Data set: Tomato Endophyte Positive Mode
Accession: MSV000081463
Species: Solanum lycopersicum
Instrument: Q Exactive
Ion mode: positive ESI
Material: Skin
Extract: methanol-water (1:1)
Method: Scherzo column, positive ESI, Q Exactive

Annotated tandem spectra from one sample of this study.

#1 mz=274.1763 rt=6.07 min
m/z 84.0446[387] C4H6NO+, 84.0810[74] C5H10N+, 86.0966[811] C5H12N+, 115.0869[41] C5H11N2O+, 116.0710[66] C5H10NO2+, 131.1179[35], 143.0816[51] C6H11N2O2+, 144.0658[1000] C6H10NO3+, 144.1021[68] C7H14NO2+, 161.0924[882] C6H13N2O3+, 161.1284[59] C7H17N2O2+, 256.1183[43], 257.1502[64] C12H21N2O4+, 274.1748[146] precursor.
C12H24N3O4+; most likely C12H23N3O4 as [M+H]+. No structure assigned. Class: Carboxylic acids and derivatives.
Candidates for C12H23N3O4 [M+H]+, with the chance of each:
- COC(=O)C(CCC(N)=O)NC(=O)C(N)CC(C)C (in silico), p=0.13
- CCC(C)C(N)C(=O)NC(CCC(N)=O)C(=O)OC (in silico), p=0.05
- none of these, p=0.82

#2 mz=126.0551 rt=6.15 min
m/z 70.0655[27] C4H8N+, 71.0495[74] C4H7O+, 80.0498[147] C5H6N+, 81.0338[179] C5H5O+, 84.0447[61] C4H6NO+, 84.0809[22], 84.9599[319], 98.0602[117] C5H8NO+, 99.0442[149] C5H7O2+, 102.9704[138], 108.0445[503] C6H6NO+, 109.0286[265] C6H5O2+, 120.9810[170], 126.0552[1000] precursor.
C6H8NO2+; most likely C6H7NO2 as [M+H]+. No structure assigned. Class: Phenols.
Candidates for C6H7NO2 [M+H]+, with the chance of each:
- 4-aminobenzene-1,3-diol, Nc1ccc(O)cc1O, p=0.07
- 4-Aminocatechol, Nc1ccc(O)c(O)c1, p=0.07
- 3-aminobenzene-1,2-diol, Nc1cccc(O)c1O, p=0.07
- 2-aminobenzene-1,3-diol, Nc1c(O)cccc1O, p=0.05
- aminohydroquinone, Nc1cc(O)ccc1O, p=0.04
- none of these, p=0.70

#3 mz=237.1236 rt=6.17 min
m/z 103.0133[91] C2H3N2O3+, 120.0810[1000] C8H10N+, 120.9664[73], 132.9874[354], 146.0605[54] C9H8NO+, 147.0681[43], 148.0758[62] C9H10NO+, 149.0601[45] C9H9O2+, 166.0866[776] C9H12NO2+, 191.0701[56] C11H11O3+, 191.1188[49] C11H15N2O+, 192.0659[454] C10H10NO3+, 219.0644[56], 237.1245[71] precursor.
C12H17N2O3+; most likely C12H16N2O3 as [M+H]+. No structure assigned. Class: Carboxylic acids and derivatives.

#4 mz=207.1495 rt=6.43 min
m/z 72.0812[461] C4H10N+, 81.0337[30], 91.0544[350] C7H7+, 105.0702[30], 120.0809[143] C8H10N+, 136.0757[30], 147.0445[33], 161.0600[64], 165.0547[32], 177.0552[39], 179.0703[47], 189.0548[30], 190.1229[1000] C12H16NO+, 207.1500[249] precursor.
C12H19N2O+; most likely C12H18N2O as [M+H]+. No structure assigned. Class: Benzene and substituted derivatives.
Candidates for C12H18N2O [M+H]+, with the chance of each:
- N-(4-aminobutyl)-2-phenylacetamide, NCCCCNC(=O)Cc1ccccc1 (in silico), p=0.22
- none of these, p=0.78

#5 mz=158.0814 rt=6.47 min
m/z 70.0655[39], 84.0446[1000] C4H6NO+, 84.0809[30], 97.0078[76], 98.0603[83] C5H8NO+, 106.9922[34], 112.0759[408] C6H10NO+, 112.1121[41], 114.0552[45] C5H8NO2+, 116.0708[64] C5H10NO2+, 125.0027[99], 140.0707[78] C7H10NO2+, 140.1073[52], 158.0816[298] precursor.
Composition C7H12NO3+; not identified further.

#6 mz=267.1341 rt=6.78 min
m/z 72.0811[86] C4H10N+, 74.0604[1000] C3H8NO+, 84.0449[32] C4H6NO+, 101.0711[22] C4H9N2O+, 103.0544[21], 120.0810[619] C8H10N+ phenylalanine immonium, 137.0599[121] C8H9O2+, 166.0866[524] C9H12NO2+ from *NC(Cc1ccccc1)C(=O)O, 179.0706[27], 203.1182[18] C12H15N2O+, 221.1292[99] C12H17N2O2+, 249.1241[48] C13H17N2O3+, 250.1440[109], 267.1345[127] precursor.
Putatively H-Thr-Phe-OH (C13H18N2O4, [M+H]+): CC(O)C(N)C(=O)NC(Cc1ccccc1)C(=O)O. Belongs to Organic acids and derivatives / Carboxylic acids and derivatives.

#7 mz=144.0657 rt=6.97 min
m/z 70.0655[59] C4H8N+, 71.0495[268] C4H7O+, 81.0338[110] C5H5O+, 84.0446[336] C4H6NO+, 84.9599[66], 85.0286[143] C4H5O2+, 98.0602[576] C5H8NO+, 98.0965[84], 99.0442[1000] C5H7O2+, 115.0544[81], 116.9721[183], 117.0700[417], 126.0551[44] C6H8NO2+, 127.0391[233] C6H7O3+.
Composition C6H10NO3+; not identified further.
Candidates, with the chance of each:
- Glutamic acid gamma methyl ester, COC(=O)CCC(N)C(=O)O as [M+H-H2O]+, p=0.18
- 3-aminoadipic acid, NC(CCC(=O)O)CC(=O)O as [M+H-H2O]+, p=0.05
- Aminoadipate, NC(CCCC(=O)O)C(=O)O as [M+H-H2O]+, p=0.04
- methyl glutamate, COC(=O)C(N)CCC(=O)O as [M+H-H2O]+, p=0.04
- Methyl L-pyroglutamate, COC(=O)C1CCC(O)=N1 as [M+H]+, p=0.03
- none of these, p=0.66

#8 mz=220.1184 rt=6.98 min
m/z 72.0448[70] C3H6NO+, 84.0446[68], 85.0650[112] C5H9O+, 90.0551[1000] C3H8NO2+, 95.0493[66] C6H7O+, 98.0237[90] C4H4NO2+, 103.0754[74] C5H11O2+ from *C(O)C(C)(C)CO, 116.0343[194] C4H6NO3+ from *C(=O)NCCC(=O)O, 124.0758[183] C7H10NO+, 142.0865[90] C7H12NO2+, 184.0971[224] C9H14NO3+, 192.0657[70], 202.1075[316] C9H16NO4+, 220.1178[312] precursor.
pantothenic acid, C9H17NO5, [M+H]+, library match (level 2). SMILES CC(C)(CO)C(O)C(=O)NCCC(=O)O. Class: Organic oxygen compounds > Organooxygen compounds.

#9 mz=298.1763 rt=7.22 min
m/z 70.0656[168] C4H8N+, 81.0450[455] C4H5N2+, 84.0811[93] C5H10N+, 95.0605[144] C5H7N2+, 107.0605[269] C6H7N2+, 110.0715[80] C5H8N3+, 124.0871[294] C6H10N3+, 125.0711[386] C6H9N2O+, 129.1024[39], 136.0620[259], 142.0977[211] C6H12N3O+, 262.1554[121] C14H20N3O2+, 280.1655[1000] C14H22N3O3+, 298.1760[652] precursor.
C14H24N3O4+; most likely C14H23N3O4 as [M+H]+. No structure assigned.
Candidates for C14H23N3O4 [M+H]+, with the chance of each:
- O=C(O)CCCCCCC(=O)NC(CO)Cc1cnc[nH]1 (in silico), p=0.17
- none of these, p=0.83

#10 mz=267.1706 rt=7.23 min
m/z 70.0655[115] C4H8N+, 72.0812[764] C4H10N+, 74.0603[33], 84.0446[31], 84.0810[188] C5H10N+, 86.0967[68] C5H12N+, 110.0717[49], 120.0811[37], 129.1025[52] C6H13N2O+, 136.0622[34], 137.0600[1000] C8H9O2+, 179.0706[262] C10H11O3+, 250.1441[923] C14H20NO3+, 267.1694[608] precursor.
Composition C14H23N2O3+; not identified further. Class: Phenols.

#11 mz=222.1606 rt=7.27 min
m/z 70.0655[87] C4H8N+, 81.0450[275] C4H5N2+, 86.0966[155] C5H12N+, 91.0544[581] C7H7+, 107.0493[109] C7H7O+, 107.0604[152] C6H7N2+, 118.0414[170] C8H6O+•, 119.0493[1000] C8H7O+, 125.0711[299] C6H9N2O+, 135.0442[560], 163.0393[471], 178.1229[722] C11H16NO+, 197.1035[99], 222.1606[720] precursor.
Composition C12H20N3O+; not identified further. Another ion of the same compound would help confirm this.

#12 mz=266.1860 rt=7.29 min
m/z 70.0655[100] C4H8N+, 72.0812[48] C4H10N+, 81.0450[278] C4H5N2+, 84.0447[54] C4H6NO+, 84.0811[102] C5H10N+, 86.0966[107] C5H12N+, 95.0605[96] C5H7N2+, 107.0605[178] C6H7N2+, 110.0714[79] C5H8N3+, 120.0809[39] C8H10N+, 124.0871[77] C6H10N3+, 125.0711[292] C6H9N2O+, 129.1024[45] C6H13N2O+, 266.1865[1000] precursor.
Composition C14H24N3O2+; not identified further.

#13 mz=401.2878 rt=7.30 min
m/z 70.0655[179] C4H8N+, 72.0812[305] C4H10N+, 86.0966[557] C5H12N+, 112.0871[42] C5H10N3+, 115.0868[27] C5H11N2O+, 130.0865[150] C6H12NO2+, 156.1135[81] C7H14N3O+, 172.1084[233] C7H14N3O2+, 185.1652[242] C10H21N2O+, 189.1352[43] C7H17N4O2+, 213.1600[55] C11H21N2O2+, 285.1919[67] C13H25N4O3+, 384.2607[31] C18H34N5O4+, 401.2878[1000] precursor.
C18H37N6O4+; most likely C18H36N6O4 as [M+H]+. No structure assigned. Class: Polypeptides.

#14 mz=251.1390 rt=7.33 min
m/z 70.0656[20] C4H8N+, 72.0811[245] C4H10N+ from *CCCCN, 84.0446[20], 84.0810[49], 86.0966[53], 89.0387[17] C7H5+, 89.1075[172] C4H13N2+ from *NCCCCN, 115.0866[15] C5H11N2O+ from *C(=O)NCCCCN, 117.0337[26] C8H5O+, 135.0442[83] C8H7O2+ from *C=Cc1ccc(O)c(O)c1, 145.0286[106], 163.0393[1000] C9H7O3+ caffeoyl acylium, 234.1128[139] C13H16NO3+, 251.1391[181] precursor.
C13H18N2O3, seen as [M+H]+. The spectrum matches Caffeoyl putrescin, NCCCCNC(=O)C=Cc1ccc(O)c(O)c1 (MSI level 2). (Phenylpropanoids and polyketides / Cinnamic acids and derivatives)

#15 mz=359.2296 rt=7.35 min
m/z 70.0655[180] C4H8N+, 72.0811[309] C4H10N+, 84.0810[105] C5H10N+, 86.0966[980] C5H12N+, 87.0555[111] C3H7N2O+, 88.0394[69] C3H6NO2+, 102.0551[396] C4H8NO2+, 129.1023[53] C6H13N2O+, 130.0501[65] C5H8NO3+, 147.0766[1000] C5H11N2O3+, 185.1651[389] C10H21N2O+, 213.1600[129] C11H21N2O2+, 246.1451[85] C10H20N3O4+, 359.2337[52] precursor.
C16H31N4O5+; most likely C16H30N4O5 as [M+H]+. No structure assigned. Class: Polypeptides.
Candidates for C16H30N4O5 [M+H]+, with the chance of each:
- Leu-Val-Gln, CC(C)CC(N)C(=O)NC(C(=O)NC(CCC(N)=O)C(=O)O)C(C)C, p=0.12
- Ile-Val-Gln, CCC(C)C(N)C(=O)NC(C(=O)NC(CCC(N)=O)C(=O)O)C(C)C, p=0.06
- none of these, p=0.82

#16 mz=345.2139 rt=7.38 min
m/z 70.0655[120] C4H8N+, 72.0811[1000] C4H10N+, 84.0446[124] C4H6NO+, 84.0810[81] C5H10N+, 86.0966[178] C5H12N+, 115.0868[166] C5H11N2O+, 136.0759[211] C8H10NO+, 143.0817[193] C6H11N2O2+, 144.0658[253] C6H10NO3+, 157.1339[76] C8H17N2O+, 161.0923[207] C6H13N2O3+, 197.1285[90] C10H17N2O2+, 203.1393[201] C9H19N2O3+, 242.1502[79] C11H20N3O3+.
C15H29N4O5+; most likely C15H28N4O5 as [M+H]+. No structure assigned.

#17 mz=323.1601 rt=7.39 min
m/z 70.0655[58] C4H8N+, 72.0812[22], 84.0811[22], 120.0809[20], 144.0810[1000] C10H10N+, 156.0811[62] C11H10N+, 174.0764[54] C7H12NO4+, 185.1076[146] C12H13N2+, 186.0916[21], 258.1128[24], 276.1230[94] C15H18NO4+, 288.1230[82] C16H18NO4+, 305.1493[146] C16H21N2O4+, 323.1604[63] precursor.
C16H23N2O5+; most likely C16H22N2O5 as [M+H]+. No structure assigned.
Candidates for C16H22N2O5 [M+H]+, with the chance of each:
- OCC1OC(O)C(NCCc2c[nH]c3ccccc23)C(O)C1O (in silico), p=0.07
- NCCc1cn(C2OC(CO)C(O)C(O)C2O)c2ccccc12, p=0.06
- OCC1OC(NCCc2c[nH]c3ccccc23)C(O)C(O)C1O (in silico), p=0.03
- none of these, p=0.84

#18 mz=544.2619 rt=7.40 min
m/z 70.0655[1000] C4H8N+, 72.0811[104] C4H10N+, 84.0446[155] C4H6NO+, 102.0551[107] C4H8NO2+, 169.1339[718] C9H17N2O+, 189.1235[66] C8H17N2O3+, 195.0767[46] C9H11N2O3+, 197.1287[336] C10H17N2O2+, 231.0981[88] C9H15N2O5+, 241.0822[53] C10H13N2O5+, 259.0924[89] C10H15N2O6+, 286.1761[602] C13H24N3O4+, 338.1346[59] C15H20N3O6+, 409.2091[41].
C23H38N5O10+; most likely C23H37N5O10 as [M+H]+. No structure assigned. Class: Polypeptides.
Candidates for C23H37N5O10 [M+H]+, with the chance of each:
- CC(NC(=O)C(NC(=O)C1CCCN1C(=O)C(CCC(=O)O)NC(=O)C(N)CCC(=O)O)C(C)C)C(=O)O (in silico), p=0.12
- none of these, p=0.88

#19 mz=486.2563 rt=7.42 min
m/z 70.0655[723] C4H8N+, 72.0812[57] C4H10N+, 84.0446[79] C4H6NO+, 84.0810[44] C5H10N+, 86.0966[30], 102.0551[131] C4H8NO2+, 102.0915[93] C5H12NO+, 115.0868[163] C5H11N2O+, 118.0864[80] C5H12NO2+, 143.0817[158] C6H11N2O2+, 169.1339[33], 181.0974[55] C9H13N2O2+, 209.0924[59] C10H13N2O3+, 215.1395[1000] C10H19N2O3+.
Composition C21H36N5O8+; not identified further. Class: Polypeptides.

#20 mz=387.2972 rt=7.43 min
m/z 70.0656[87] C4H8N+, 84.0810[411] C5H10N+, 86.0966[1000] C5H12N+, 88.0395[23], 110.0716[59] C5H8N3+, 129.1024[200] C6H13N2O+, 144.0812[27], 144.1022[536] C7H14NO2+, 161.1288[624] C7H17N2O2+, 199.1808[214] C11H23N2O+, 202.0864[32], 227.1757[58] C12H23N2O2+, 274.2126[158] C13H28N3O3+, 387.2989[292] precursor.
Level 3: related to the [M+H]+ ion of isoleucylisoleucyllysine, CCC(C)C(N)C(=O)NC(C(=O)NC(CCCCN)C(=O)O)C(C)CC, with +CH2 (+14.0157 Da). 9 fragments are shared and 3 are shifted. That gives C19H38N4O4 ([M+H]+). Suggests one more CH2 (methylated form or homolog).

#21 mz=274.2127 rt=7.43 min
m/z 70.0655[53] C4H8N+, 84.0447[25] C4H6NO+, 84.0810[901] C5H10N+, 86.0966[680] C5H12N+, 110.0715[29], 129.1024[406] C6H13N2O+, 143.1182[20] C7H15N2O+, 144.0658[34] C6H10NO3+, 144.1022[1000] C7H14NO2+, 161.1288[849] C7H17N2O2+, 242.1870[42] C12H24N3O2+, 256.2026[31] C13H26N3O2+, 257.1857[24] C13H25N2O3+, 274.2128[591] precursor.
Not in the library, but it fragments like Lysyl-Isoleucine (CCC(C)C(NC(=O)C(N)CCCCN)C(=O)O) offset by +14.0157 = +CH2. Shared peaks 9, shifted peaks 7. That gives C13H27N3O3 ([M+H]+). Probably one more CH2 (methylated form or homolog); the site is not known. The scaffold is a hypothesis. Possibly an in-source product of 20.

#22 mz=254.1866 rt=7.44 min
m/z 70.0655[13], 83.0607[23], 83.0856[12], 84.0809[13], 95.0605[1000] C5H7N2+, 97.1013[19], 112.0871[698] C5H10N3+, 120.0810[31], 218.1658[66] C13H20N3+, 236.1761[335] C13H22N3O+, 254.1866[586] precursor.
Composition C13H24N3O2+; not identified further. Class: Fatty Acyls.

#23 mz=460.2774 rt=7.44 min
m/z 70.0655[89] C4H8N+, 72.0812[146] C4H10N+, 84.0810[265] C5H10N+, 86.0967[1000] C5H12N+, 129.1025[181] C6H13N2O+, 130.0865[187] C6H12NO2+, 147.1131[208] C6H15N2O2+, 173.1288[151] C8H17N2O2+, 180.0883[248] C7H10N5O+, 194.1039[122] C8H12N5O+, 201.0873[70] C8H13N2O4+, 313.1406[391] C14H21N2O6+, 331.1517[190] C14H23N2O7+, 460.2752[604] precursor.
C20H38N5O7+; most likely C20H37N5O7 as [M+H]+. No structure assigned. Class: Polypeptides.

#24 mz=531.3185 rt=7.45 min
m/z 70.0655[49], 72.0811[19] C4H10N+, 84.0810[26] C5H10N+, 86.0966[38], 100.0758[44] C5H10NO+, 112.1122[42] C7H14N+, 123.0441[244] C7H7O2+, 129.1023[14], 136.0759[19] C8H10NO+, 165.0549[219] C9H9O3+, 222.1129[1000] C12H16NO3+, 293.1859[654] C16H25N2O3+, 513.3032[12], 531.3176[412] precursor.
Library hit: Kukoamine A; C28H42N4O6; [M+H]+; N(CCCNCCCCNCCCNC(=O)CCc1ccc(O)c(O)c1)C(=O)CCc1ccc(O)c(O)c1. Could also be Kukoamine B (NCCCN(CCCCNCCCNC(=O)CCc1ccc(O)c(O)c1)C(=O)CCc1ccc(O)c(O)c1). Belongs to Benzenoids > Phenols.

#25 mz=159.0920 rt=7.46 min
m/z 72.0812[17], 72.9376[14], 114.0917[15], 115.0544[80] C9H7+, 117.0575[91], 118.0653[14], 128.9509[31], 130.0654[208] C9H8N+, 132.0810[930] C9H10N+, 135.9456[14], 142.0654[156] C10H8N+, 146.9615[36], 153.9564[19], 159.0921[1000] precursor.
C10H11N2+; most likely C10H10N2 as [M+H]+. No structure assigned.
Candidates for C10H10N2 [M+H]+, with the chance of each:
- 1,2,3,4-tetrahydropyrrolo[2,3-b]indole, c1ccc2c3c([nH]c2c1)NCC3, p=0.15
- none of these, p=0.85

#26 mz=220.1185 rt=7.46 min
m/z 70.0292[38] C3H4NO+, 72.0448[80] C3H6NO+, 85.0650[92] C5H9O+, 86.0966[59] C5H12N+, 90.0551[1000] C3H8NO2+, 95.0494[59] C6H7O+, 98.0238[105] C4H4NO2+, 103.0755[81] C5H11O2+ from *C(O)C(C)(C)CO, 116.0344[174] C4H6NO3+ from *C(=O)NCCC(=O)O, 124.0759[191] C7H10NO+, 142.0866[87] C7H12NO2+, 184.0972[230] C9H14NO3+, 202.1077[340] C9H16NO4+, 220.1182[304] precursor.
Level 2: pantothenic acid | C9H17NO5 | [M+H]+ | CC(C)(CO)C(O)C(=O)NCCC(=O)O. Class: Organooxygen compounds.

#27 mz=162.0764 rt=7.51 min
m/z 84.0446[1000] C4H6NO+, 84.0809[11], 85.0286[25], 88.0218[34], 102.0551[223] C4H8NO2+, 116.0168[26], 116.0707[65] C5H10NO2+, 144.0658[231] C6H10NO3+, 145.0845[51], 162.0766[20] precursor.
Composition C6H12NO4+; not identified further. Class: Carboxylic acids and derivatives.

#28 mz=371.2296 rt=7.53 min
m/z 70.0655[1000] C4H8N+, 72.0811[401] C4H10N+, 86.0966[53] C5H12N+, 110.0715[44] C5H8N3+, 141.1024[487] C7H13N2O+, 169.0974[511] C8H13N2O2+, 169.1338[268] C9H17N2O+, 187.1080[95] C8H15N2O3+, 197.1286[143] C10H17N2O2+, 203.1393[104] C9H19N2O3+, 240.1714[29], 268.1655[151] C13H22N3O3+, 300.1913[111] C14H26N3O4+, 371.2295[110] precursor.
C17H31N4O5+; most likely C17H30N4O5 as [M+H]+. No structure assigned. Class: Polypeptides.
Candidates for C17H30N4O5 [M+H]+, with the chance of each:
- COC(=O)C(C)NC(=O)C(NC(=O)C1CCCN1C(=O)C(C)N)C(C)C (in silico), p=0.13
- none of these, p=0.87

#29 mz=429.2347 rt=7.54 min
m/z 70.0655[1000] C4H8N+, 72.0811[352] C4H10N+, 84.0446[33], 141.1024[485] C7H13N2O+, 144.0657[83] C6H10NO3+, 162.0764[220] C6H12NO4+, 169.0974[483] C8H13N2O2+, 169.1338[322] C9H17N2O+, 197.1287[133] C10H17N2O2+, 240.1714[28], 261.1445[138] C11H21N2O5+, 268.1655[136] C13H22N3O3+, 358.1981[141] C16H28N3O6+, 429.2353[264] precursor.
C19H33N4O7+; most likely C19H32N4O7 as [M+H]+. No structure assigned. Class: Polypeptides.

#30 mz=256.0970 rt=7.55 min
m/z 102.0915[376], 123.1171[176], 143.0733[170] C10H9N+•, 144.0809[151] C10H10N+, 156.0811[563] C11H10N+, 157.0890[280] C11H11N+•, 158.0968[198] C11H12N+, 182.0968[208] C13H12N+, 184.0759[278] C12H10NO+, 185.0837[197] C12H11NO+•, 193.1386[155], 196.0760[159] C13H10NO+, 210.0918[152] C14H12NO+, 256.0971[1000] precursor.
Formula only (level 4): ion C15H14NO3+; adduct uncertain.
